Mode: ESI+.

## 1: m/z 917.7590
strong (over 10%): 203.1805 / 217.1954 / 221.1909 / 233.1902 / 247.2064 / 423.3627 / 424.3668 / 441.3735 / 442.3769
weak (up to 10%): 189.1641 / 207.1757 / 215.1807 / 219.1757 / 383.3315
Composition C60H101O6+; not identified further. Class: Prenol lipids. Confidence 0.97. RT = 7.3 min

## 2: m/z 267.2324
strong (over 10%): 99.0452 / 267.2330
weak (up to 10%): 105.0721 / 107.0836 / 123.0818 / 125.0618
Composition C17H31O2+; not identified further. Confidence 0.92. RT = 6.8 min.
Possible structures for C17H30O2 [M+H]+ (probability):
CCOC(CC)CCCCC1CCC2CC(=O)CC12 (0.12)
5-Tridecylfuran-2(5H)-one, CCCCCCCCCCCCCC1C=CC(=O)O1 (0.06)
2-[(1E,3E)-2,3,8,8-tetramethylnona-1,3-dienyl]-1,3-dioxane, CC(=CCCCC(C)(C)C)C(C)=CC1OCCCO1 (0.04)
something else (0.78)

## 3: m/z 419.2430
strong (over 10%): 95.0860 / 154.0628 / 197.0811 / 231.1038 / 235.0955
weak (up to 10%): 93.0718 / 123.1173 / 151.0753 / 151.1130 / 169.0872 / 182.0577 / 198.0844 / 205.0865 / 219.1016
Composition C24H35O6+; not identified further. Class: Prenol lipids. Confidence 0.99. RT = 6.7 min

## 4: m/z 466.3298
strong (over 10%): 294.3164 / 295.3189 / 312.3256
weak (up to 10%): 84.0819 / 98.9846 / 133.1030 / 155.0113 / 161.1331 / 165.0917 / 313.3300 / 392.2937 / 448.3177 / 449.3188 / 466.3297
Ion C23H49NO6P+, likely [M+H]+ of C23H48NO6P; structure open. Class: Glycerophospholipids. Confidence 0.98. RT = 7.2 min.
Possible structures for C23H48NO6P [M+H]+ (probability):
CCCCCCCCC=CCCCCCCCCNCCOP(=O)(O)OCC(O)CO (in silico) (0.09)
something else (0.91)

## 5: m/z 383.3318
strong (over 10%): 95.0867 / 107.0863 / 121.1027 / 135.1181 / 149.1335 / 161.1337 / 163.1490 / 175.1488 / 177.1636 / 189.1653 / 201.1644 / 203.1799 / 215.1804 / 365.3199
Composition C27H43O+; not identified further. Confidence 1.00. RT = 7.2 min

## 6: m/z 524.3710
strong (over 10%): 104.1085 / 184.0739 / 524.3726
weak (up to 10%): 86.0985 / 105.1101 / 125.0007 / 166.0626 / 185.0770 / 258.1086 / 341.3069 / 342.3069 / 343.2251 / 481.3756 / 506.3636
lysophosphatidylcholine; LPC 18:0; C26H54NO7P; [M+H]+. Branching and the place of the chain on the backbone are not determined. RT = 7.2 min

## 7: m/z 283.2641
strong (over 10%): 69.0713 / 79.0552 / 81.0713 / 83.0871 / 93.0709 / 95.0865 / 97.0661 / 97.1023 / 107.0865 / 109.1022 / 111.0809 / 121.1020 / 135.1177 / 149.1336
Composition C18H35O2+; not identified further. Class: Fatty Acyls. Confidence 1.00. RT = 7.0 min

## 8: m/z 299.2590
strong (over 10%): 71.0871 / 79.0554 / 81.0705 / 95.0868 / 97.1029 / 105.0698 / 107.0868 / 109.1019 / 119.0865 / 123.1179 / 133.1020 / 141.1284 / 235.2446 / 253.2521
Ion C18H35O3+, likely [M+H]+ of C18H34O3; structure open. Class: Fatty Acyls. Confidence 0.98. RT = 7.2 min.
Possible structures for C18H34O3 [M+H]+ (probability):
10-Oxooctadecanoic acid, CCCCCCCCC(=O)CCCCCCCCC(=O)O (0.62)
something else (0.38)

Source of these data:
Species: Mus musculus
MS platform: maXis
Study design: Fecal metabolomics of mice in a study of how CRTAM modulation affects the balance between gut microbiota and the mucosal immune system, at baseline and during enteric Salmonella infection. Fecal samples were collected from individual mice at several days around infection, alongside extraction blanks.
Run details: material: feces; treatment: Salmonella infection; time: day 15; extract: 50% methanol; health: healthy; method: C18 reverse phase, positive ESI, Bruker maXis Impact; sex: female
Data set: SEED - Mouse Fecal Samples
Accession: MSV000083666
